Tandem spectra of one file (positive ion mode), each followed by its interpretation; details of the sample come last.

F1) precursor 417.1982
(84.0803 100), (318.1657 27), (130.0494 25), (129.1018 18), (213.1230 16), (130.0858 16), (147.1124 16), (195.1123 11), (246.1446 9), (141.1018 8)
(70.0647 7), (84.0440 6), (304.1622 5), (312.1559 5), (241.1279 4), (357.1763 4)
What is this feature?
Ion C17H29N4O8+, likely [M+H]+ of C17H28N4O8; structure open. RT 1.6 min.
Peak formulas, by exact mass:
70.0647 C4H8N+
84.0440 C4H6NO+
84.0803 C5H10N+
129.1018 C6H13N2O+
130.0494 C5H8NO3+
130.0858 C6H12NO2+
141.1018 C7H13N2O+
147.1124 C6H15N2O2+
195.1123 C10H15N2O2+
213.1230 C10H17N2O3+
246.1446 C10H20N3O4+
318.1657 C13H24N3O6+ (C4H5NO2 lost)

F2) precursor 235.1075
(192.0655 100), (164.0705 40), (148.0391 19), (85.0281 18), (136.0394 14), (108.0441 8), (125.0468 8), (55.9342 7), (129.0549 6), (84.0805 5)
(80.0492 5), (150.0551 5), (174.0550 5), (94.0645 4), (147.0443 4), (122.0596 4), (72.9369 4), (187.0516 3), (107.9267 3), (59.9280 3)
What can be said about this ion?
The ion is C12H15N2O3+. RT 1.6 min.
Peak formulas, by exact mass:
80.0492 C5H6N+
84.0805 C5H10N+
85.0281 C4H5O2+
94.0645 C6H8N+
108.0441 C6H6NO+
129.0549 C6H9O3+
136.0394 C7H6NO2+ (C5H9NO lost)
147.0443 C9H7O2+ (C3H8N2O lost)
148.0391 C8H6NO2+ (C4H9NO lost)
150.0551 C8H8NO2+ (C4H7NO lost)
164.0705 C9H10NO2+ (C3H5NO lost)
174.0550 C10H8NO2+ (C2H7NO lost)
192.0655 C10H10NO3+ (C2H5N lost)

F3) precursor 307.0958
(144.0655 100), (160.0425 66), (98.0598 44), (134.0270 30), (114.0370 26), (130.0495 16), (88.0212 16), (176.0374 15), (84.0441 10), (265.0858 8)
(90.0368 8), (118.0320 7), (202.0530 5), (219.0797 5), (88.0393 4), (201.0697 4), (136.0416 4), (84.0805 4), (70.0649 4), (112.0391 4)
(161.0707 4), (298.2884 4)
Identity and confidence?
Ion C11H19N2O6S+, likely [M+H]+ of C11H18N2O6S; structure open. RT 1.6 min.
Ranked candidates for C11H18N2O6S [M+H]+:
CC(=O)NC(CCSCC(NC(C)=O)C(=O)O)C(=O)O (in silico), p=18%
something else, p=82%
Peak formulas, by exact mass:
84.0441 C4H6NO+
84.0805 C5H10N+
88.0212 C3H6NS+
88.0393 C3H6NO2+
90.0368 C3H8NS+
98.0598 C5H8NO+
114.0370 C5H8NS+
118.0320 C4H8NOS+
130.0495 C5H8NO3+
134.0270 C4H8NO2S+
136.0416 C4H10NO2S+
144.0655 C6H10NO3+
160.0425 C6H10NO2S+
176.0374 C6H10NO3S+
201.0697 C8H13N2O2S+
202.0530 C8H12NO3S+
219.0797 C8H15N2O3S+ (C3H4O3 lost)

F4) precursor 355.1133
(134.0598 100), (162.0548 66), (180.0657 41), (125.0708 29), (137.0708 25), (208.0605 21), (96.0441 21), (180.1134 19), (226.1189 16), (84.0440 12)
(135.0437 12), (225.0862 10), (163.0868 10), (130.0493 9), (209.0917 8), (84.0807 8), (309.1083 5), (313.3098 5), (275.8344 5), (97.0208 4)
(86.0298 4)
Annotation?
Best ion formula, uncertain: C15H19N2O8+. RT 1.6 min.
Peak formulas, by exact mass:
84.0440 C4H6NO+
84.0807 C5H10N+
96.0441 C5H6NO+
125.0708 C6H9N2O+
130.0493 C5H8NO3+
134.0598 C8H8NO+
135.0437 C8H7O2+
137.0708 C7H9N2O+
162.0548 C9H8NO2+
163.0868 C9H11N2O+
180.0657 C9H10NO3+
180.1134 C11H16O2+•
208.0605 C10H10NO4+
209.0917 C10H13N2O3+
225.0862 C10H13N2O4+
226.1189 C12H18O4+•
309.1083 C14H17N2O6+ (CH2O2 lost)

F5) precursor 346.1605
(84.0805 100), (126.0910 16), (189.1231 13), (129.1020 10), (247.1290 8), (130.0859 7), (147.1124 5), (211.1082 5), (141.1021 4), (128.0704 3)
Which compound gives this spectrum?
Ion C14H24N3O7+, likely [M+H]+ of C14H23N3O7; structure open. RT 1.7 min.
Peak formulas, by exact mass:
84.0805 C5H10N+
126.0910 C7H12NO+
129.1020 C6H13N2O+
130.0859 C6H12NO2+
141.1021 C7H13N2O+
147.1124 C6H15N2O2+
189.1231 C8H17N2O3+
211.1082 C10H15N2O3+
247.1290 C10H19N2O5+ (C4H5NO2 lost)

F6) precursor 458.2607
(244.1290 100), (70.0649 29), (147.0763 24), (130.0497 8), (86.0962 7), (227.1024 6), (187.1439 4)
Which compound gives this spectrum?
The ion is C20H36N5O7+. RT 1.7 min.
Peak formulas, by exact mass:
70.0649 C4H8N+
86.0962 C5H12N+
130.0497 C5H8NO3+
147.0763 C5H11N2O3+
187.1439 C9H19N2O2+
227.1024 C10H15N2O4+
244.1290 C10H18N3O4+

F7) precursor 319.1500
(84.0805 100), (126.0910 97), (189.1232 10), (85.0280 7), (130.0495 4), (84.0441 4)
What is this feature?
Ion C13H23N2O7+, likely [M+H]+ of C13H22N2O7; structure open. RT 1.7 min.
Ranked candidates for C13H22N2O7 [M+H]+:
CC(=O)NC(CCCCNC(CCC(=O)O)C(=O)O)C(=O)O (in silico), p=12%
CC(=O)NCCCCC(NC(CCC(=O)O)C(=O)O)C(=O)O (in silico), p=3%
something else, p=85%
Peak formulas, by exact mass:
84.0805 C5H10N+
85.0280 C4H5O2+
126.0910 C7H12NO+
130.0495 C5H8NO3+
189.1232 C8H17N2O3+

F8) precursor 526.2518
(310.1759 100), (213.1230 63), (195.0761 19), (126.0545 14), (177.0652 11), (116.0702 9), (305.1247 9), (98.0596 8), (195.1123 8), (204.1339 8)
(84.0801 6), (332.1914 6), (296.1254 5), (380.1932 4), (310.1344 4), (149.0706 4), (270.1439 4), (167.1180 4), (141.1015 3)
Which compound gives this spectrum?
Ion C23H36N5O9+, likely [M+H]+ of C23H35N5O9; structure open. Class: Polypeptides. RT 1.7 min.
Ranked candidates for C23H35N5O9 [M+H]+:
CC(O)C(NC(=O)C(N)CC(=O)O)C(=O)N1CCCC1C(=O)N1CCCC1C(=O)N1CCCC1C(=O)O (in silico), p=7%
NC(CCC(=O)O)C(=O)NC(CO)C(=O)N1CCCC1C(=O)N1CCCC1C(=O)N1CCCC1C(=O)O, p=3%
NC(CO)C(=O)NC(CCC(=O)O)C(=O)N1CCCC1C(=O)N1CCCC1C(=O)N1CCCC1C(=O)O (in silico), p=3%
something else, p=87%
Peak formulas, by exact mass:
84.0801 C5H10N+
98.0596 C5H8NO+
116.0702 C5H10NO2+
126.0545 C6H8NO2+
149.0706 C8H9N2O+
177.0652 C9H9N2O2+
195.0761 C9H11N2O3+
195.1123 C10H15N2O2+
204.1339 C8H18N3O3+
213.1230 C10H17N2O3+
305.1247 C14H17N4O4+
310.1344 C9H20N5O7+
310.1759 C15H24N3O4+
332.1914 C13H26N5O5+

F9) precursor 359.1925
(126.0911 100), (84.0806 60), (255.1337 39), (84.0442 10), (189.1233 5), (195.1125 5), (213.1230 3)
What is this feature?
Ion C15H27N4O6+, likely [M+H]+ of C15H26N4O6; structure open. RT 1.7 min.
Peak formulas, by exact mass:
84.0442 C4H6NO+
84.0806 C5H10N+
126.0911 C7H12NO+
189.1233 C8H17N2O3+
195.1125 C10H15N2O2+
255.1337 C12H19N2O4+

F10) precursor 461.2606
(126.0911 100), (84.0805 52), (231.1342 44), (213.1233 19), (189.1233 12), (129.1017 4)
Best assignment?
The ion is C20H37N4O8+. Class: Carboxylic acids and derivatives. RT 1.7 min.
Ranked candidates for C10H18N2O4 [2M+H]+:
N,N'-Diacetyl-lysine, CC(=O)NCCCCC(NC(C)=O)C(=O)O, p=30%
something else, p=70%
Peak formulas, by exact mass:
84.0805 C5H10N+
126.0911 C7H12NO+
189.1233 C8H17N2O3+
213.1233 C10H17N2O3+
231.1342 C10H19N2O4+

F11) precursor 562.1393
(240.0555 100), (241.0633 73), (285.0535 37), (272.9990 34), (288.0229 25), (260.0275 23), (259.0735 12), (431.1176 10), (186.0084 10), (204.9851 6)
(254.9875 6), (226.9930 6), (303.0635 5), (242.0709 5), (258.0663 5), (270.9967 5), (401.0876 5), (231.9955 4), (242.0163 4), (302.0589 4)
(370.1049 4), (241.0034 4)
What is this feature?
Unassigned. RT 1.7 min.

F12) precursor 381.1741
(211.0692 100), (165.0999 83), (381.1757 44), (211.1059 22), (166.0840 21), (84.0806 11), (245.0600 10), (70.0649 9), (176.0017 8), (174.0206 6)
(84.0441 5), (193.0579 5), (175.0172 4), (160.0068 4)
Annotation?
Ion C15H26N4NaO6+, likely [M+Na]+ of C15H26N4O6; structure open. RT 1.7 min.
Ranked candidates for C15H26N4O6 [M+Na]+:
CC(=O)NCCCCC(NC(=O)C(CCC(N)=O)NC(C)=O)C(=O)O (in silico), p=17%
CC(=O)NCCCCC(NC(=O)C(C)NC(=O)CNC(C)=O)C(=O)O, p=7%
something else, p=76%
Peak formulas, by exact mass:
70.0649 C4H8N+
84.0441 C4H6NO+
84.0806 C5H10N+
165.0999 C7H14N2NaO+
166.0840 C7H13NNaO2+
193.0579 C7H10N2NaO3+
211.0692 C7H12N2NaO4+
381.1757 C15H26N4NaO6+ (precursor)

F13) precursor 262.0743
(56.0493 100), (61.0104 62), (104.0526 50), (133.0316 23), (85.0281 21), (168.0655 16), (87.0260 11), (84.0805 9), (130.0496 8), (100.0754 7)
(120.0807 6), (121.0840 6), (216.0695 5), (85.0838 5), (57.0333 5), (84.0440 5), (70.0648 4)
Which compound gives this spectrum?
The ion is C10H16NO5S+. RT 1.8 min.
Ranked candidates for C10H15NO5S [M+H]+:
CSCCC(NC(=O)C1CCC(=O)O1)C(=O)O (in silico), p=5%
CSCCC(NC(=O)C1=COCCO1)C(=O)O, p=5%
CSCCC(NC(=O)CCC(=O)C=O)C(=O)O (in silico), p=4%
something else, p=86%
Peak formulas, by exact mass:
56.0493 C3H6N+
57.0333 C3H5O+
61.0104 C2H5S+
84.0440 C4H6NO+
84.0805 C5H10N+
85.0281 C4H5O2+
87.0260 C4H7S+
100.0754 C5H10NO+
104.0526 C4H10NS+
120.0807 C8H10N+
130.0496 C5H8NO3+
133.0316 C5H9O2S+
168.0655 C8H10NO3+ (C2H6O2S lost)
216.0695 C9H14NO3S+ (CH2O2 lost)

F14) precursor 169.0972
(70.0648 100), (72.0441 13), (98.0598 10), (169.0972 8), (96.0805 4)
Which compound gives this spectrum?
The ion is C8H13N2O2+. RT 1.8 min.
Peak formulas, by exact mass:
70.0648 C4H8N+ (C4H5NO2 lost)
72.0441 C3H6NO+ (C5H7NO lost)
98.0598 C5H8NO+ (C3H5NO lost)
169.0972 C8H13N2O2+ (precursor)

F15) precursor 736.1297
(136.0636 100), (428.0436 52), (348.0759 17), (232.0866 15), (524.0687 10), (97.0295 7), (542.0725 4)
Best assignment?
No confident match or formula. RT 1.8 min.

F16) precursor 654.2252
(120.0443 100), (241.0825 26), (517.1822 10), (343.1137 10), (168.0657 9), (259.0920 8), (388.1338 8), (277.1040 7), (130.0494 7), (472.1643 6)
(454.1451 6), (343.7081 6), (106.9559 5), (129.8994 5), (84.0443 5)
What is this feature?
Ion C27H36N5O14+, likely [M+H]+ of C27H35N5O14; structure open. Class: Carboxylic acids and derivatives. RT 1.8 min.
Ranked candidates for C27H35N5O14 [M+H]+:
Nc1ccc(C(=O)NC(CCC(=O)NC(CCC(=O)NC(CCC(=O)NC(CCC(=O)O)C(=O)O)C(=O)O)C(=O)O)C(=O)O)cc1 (in silico), p=22%
something else, p=78%
Peak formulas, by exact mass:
84.0443 C4H6NO+
120.0443 C7H6NO+
130.0494 C5H8NO3+
168.0657 C8H10NO3+
259.0920 C10H15N2O6+
343.1137 C14H19N2O8+
388.1338 C15H22N3O9+
454.1451 C19H24N3O10+
472.1643 C17H30NO14+
517.1822 C25H29N2O10+

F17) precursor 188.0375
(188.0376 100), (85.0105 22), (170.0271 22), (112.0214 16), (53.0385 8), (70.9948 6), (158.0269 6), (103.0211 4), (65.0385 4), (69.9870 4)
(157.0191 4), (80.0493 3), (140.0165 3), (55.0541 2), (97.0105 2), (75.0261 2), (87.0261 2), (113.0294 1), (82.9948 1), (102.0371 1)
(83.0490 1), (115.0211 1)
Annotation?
Ion C7H10NO3S+, likely [M+H]+ of C7H9NO3S; structure open. RT 1.8 min.
Ranked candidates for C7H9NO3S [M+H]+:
5-(2-hydroxyethyl)-4-methyl-1,3-thiazole-2-carboxylic acid, Cc1nc(C(=O)O)sc1CCO, p=20%
something else, p=80%
Peak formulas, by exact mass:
53.0385 C4H5+
55.0541 C4H7+
65.0385 C5H5+
70.9948 C3H3S+
75.0261 C3H7S+
80.0493 C5H6N+
82.9948 C4H3S+
83.0490 C5H7O+
85.0105 C4H5S+
87.0261 C4H7S+
97.0105 C5H5S+ (C2H5NO3 lost)
102.0371 C4H8NS+ (C3H2O3 lost)
103.0211 C4H7OS+ (C3H3NO2 lost)
112.0214 C5H6NS+ (C2H4O3 lost)
115.0211 C5H7OS+ (C2H3NO2 lost)
140.0165 C6H6NOS+ (CH4O2 lost)
157.0191 C6H7NO2S+•
158.0269 C6H8NO2S+ (CH2O lost)
170.0271 C7H8NO2S+ (H2O lost)
188.0376 C7H10NO3S+ (precursor)

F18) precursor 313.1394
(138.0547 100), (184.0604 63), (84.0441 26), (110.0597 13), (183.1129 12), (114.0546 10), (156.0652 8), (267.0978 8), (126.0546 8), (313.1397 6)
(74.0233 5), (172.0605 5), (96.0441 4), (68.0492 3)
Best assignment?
The ion is C14H21N2O6+. RT 1.8 min.
Peak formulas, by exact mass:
74.0233 C2H4NO2+
84.0441 C4H6NO+
96.0441 C5H6NO+
110.0597 C6H8NO+
114.0546 C5H8NO2+
126.0546 C6H8NO2+
138.0547 C7H8NO2+
156.0652 C7H10NO3+
172.0605 C7H10NO4+
183.1129 C9H15N2O2+
184.0604 C8H10NO4+
267.0978 C12H15N2O5+ (C2H6O lost)
313.1397 C14H21N2O6+ (precursor)

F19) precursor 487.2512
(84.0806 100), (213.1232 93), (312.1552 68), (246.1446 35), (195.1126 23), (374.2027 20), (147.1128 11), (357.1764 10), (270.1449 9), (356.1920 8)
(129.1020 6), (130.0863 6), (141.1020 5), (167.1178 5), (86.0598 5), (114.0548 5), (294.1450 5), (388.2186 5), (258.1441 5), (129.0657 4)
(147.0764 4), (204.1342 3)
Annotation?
Ion C20H35N6O8+, likely [M+H]+ of C20H34N6O8; structure open. RT 1.8 min.
Peak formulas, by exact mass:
84.0806 C5H10N+
86.0598 C4H8NO+
114.0548 C5H8NO2+
129.1020 C6H13N2O+
130.0863 C6H12NO2+
141.1020 C7H13N2O+
147.1128 C6H15N2O2+
167.1178 C9H15N2O+
195.1126 C10H15N2O2+
213.1232 C10H17N2O3+
246.1446 C10H20N3O4+
258.1441 C11H20N3O4+
270.1449 C12H20N3O4+
294.1450 C14H20N3O4+
312.1552 C14H22N3O5+
356.1920 C15H26N5O5+
357.1764 C15H25N4O6+
374.2027 C15H28N5O6+
388.2186 C16H30N5O6+ (C4H5NO2 lost)

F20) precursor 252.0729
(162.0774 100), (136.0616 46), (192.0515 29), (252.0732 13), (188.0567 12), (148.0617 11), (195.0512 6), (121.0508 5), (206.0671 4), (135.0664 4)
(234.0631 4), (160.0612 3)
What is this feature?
The ion is C9H10N5O4+. RT 1.8 min.
Peak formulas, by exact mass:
121.0508 C5H5N4+
135.0664 C6H7N4+
136.0616 C5H6N5+
148.0617 C6H6N5+
162.0774 C7H8N5+ (C2H2O4 lost)
188.0567 C8H6N5O+ (CH2O2 + H2O lost)
192.0515 C7H6N5O2+ (C2H4O2 lost)
195.0512 C7H7N4O3+ (C2H3NO lost)
206.0671 C8H8N5O2+ (CH2O2 lost)
252.0732 C9H10N5O4+ (precursor)

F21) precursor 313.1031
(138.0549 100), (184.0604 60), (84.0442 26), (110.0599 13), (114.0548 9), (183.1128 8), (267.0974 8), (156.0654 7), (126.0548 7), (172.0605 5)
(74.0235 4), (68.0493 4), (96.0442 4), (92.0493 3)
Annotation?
The ion is C13H17N2O7+. RT 1.8 min.
Peak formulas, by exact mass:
74.0235 C2H4NO2+
84.0442 C4H6NO+
110.0599 C6H8NO+
114.0548 C5H8NO2+
126.0548 C6H8NO2+
138.0549 C7H8NO2+
156.0654 C7H10NO3+
172.0605 C7H10NO4+
183.1128 C9H15N2O2+
184.0604 C8H10NO4+
267.0974 C12H15N2O5+ (CH2O2 lost)

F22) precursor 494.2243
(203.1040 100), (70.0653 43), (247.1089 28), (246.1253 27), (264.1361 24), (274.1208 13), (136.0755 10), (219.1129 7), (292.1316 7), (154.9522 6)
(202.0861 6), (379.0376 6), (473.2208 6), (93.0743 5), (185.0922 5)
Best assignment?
Ion C22H32N5O8+, likely [M+H]+ of C22H31N5O8; structure open. RT 1.9 min.
Ranked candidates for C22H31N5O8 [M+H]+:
NC(=O)CCC(N)C(=O)NC(Cc1ccc(O)cc1)C(=O)N1CCCC1C(=O)NC(CO)C(=O)O (in silico), p=22%
something else, p=78%
Peak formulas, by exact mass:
70.0653 C4H8N+
136.0755 C8H10NO+
185.0922 C8H13N2O3+
202.0861 C12H12NO2+
203.1040 C11H13N3O+•
219.1129 C12H15N2O2+
246.1253 C15H18O3+•
292.1316 C19H18NO2+

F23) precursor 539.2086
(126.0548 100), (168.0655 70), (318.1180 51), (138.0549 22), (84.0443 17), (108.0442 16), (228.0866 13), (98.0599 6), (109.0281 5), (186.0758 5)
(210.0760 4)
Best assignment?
Ion C21H35N2O14+, likely [M+H]+ of C21H34N2O14; structure open. RT 1.9 min.
Ranked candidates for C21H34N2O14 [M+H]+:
(DAG)(NAM)-None, CC(=O)NC1C(OC2C(CO)OC(O)C(NC(C)=O)C2OC(C)C(=O)O)OC(COC(C)=O)C(O)C1O, p=12%
CC(=O)NC1C(O)OC(CO)C(OC2OC(COC(C)=O)C(O)C(OC(C)C(=O)O)C2NC(C)=O)C1O (in silico), p=8%
(NAG)(DAM)-None, CC(=O)NC1C(OC2C(COC(C)=O)OC(O)C(NC(C)=O)C2OC(C)C(=O)O)OC(CO)C(O)C1O, p=5%
something else, p=75%
Peak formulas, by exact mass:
84.0443 C4H6NO+
98.0599 C5H8NO+
108.0442 C6H6NO+
109.0281 C6H5O2+
126.0548 C6H8NO2+
138.0549 C7H8NO2+
168.0655 C8H10NO3+
186.0758 C8H12NO4+
228.0866 C10H14NO5+
318.1180 C13H20NO8+

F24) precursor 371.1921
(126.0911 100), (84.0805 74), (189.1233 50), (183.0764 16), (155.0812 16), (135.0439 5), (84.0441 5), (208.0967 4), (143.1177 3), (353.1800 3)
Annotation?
Ion C16H27N4O6+, likely [M+H]+ of C16H26N4O6; structure open. RT 1.9 min.
Peak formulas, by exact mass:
84.0441 C4H6NO+
84.0805 C5H10N+
126.0911 C7H12NO+
135.0439 C8H7O2+
155.0812 C7H11N2O2+
183.0764 C8H11N2O3+
189.1233 C8H17N2O3+
208.0967 C11H14NO3+

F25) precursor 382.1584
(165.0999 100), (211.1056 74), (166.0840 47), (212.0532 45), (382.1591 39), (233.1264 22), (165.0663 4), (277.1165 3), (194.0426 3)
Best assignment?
Ion C15H25N3NaO7+, likely [M+Na]+ of C15H25N3O7; structure open. RT 1.9 min.
Peak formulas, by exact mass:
165.0999 C7H14N2NaO+
166.0840 C7H13NNaO2+
211.1056 C8H16N2NaO3+
212.0532 C7H11NNaO5+
233.1264 C11H18N2NaO2+
382.1591 C15H25N3NaO7+ (precursor)

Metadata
Organism: Amycolatopsis japonicum
Acquired on: Orbitrap ID-X
Preparation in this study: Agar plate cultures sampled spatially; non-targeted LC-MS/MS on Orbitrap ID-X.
Sample metadata: genotype: EDDS gene deletion mutant; setting: agar plate
Title: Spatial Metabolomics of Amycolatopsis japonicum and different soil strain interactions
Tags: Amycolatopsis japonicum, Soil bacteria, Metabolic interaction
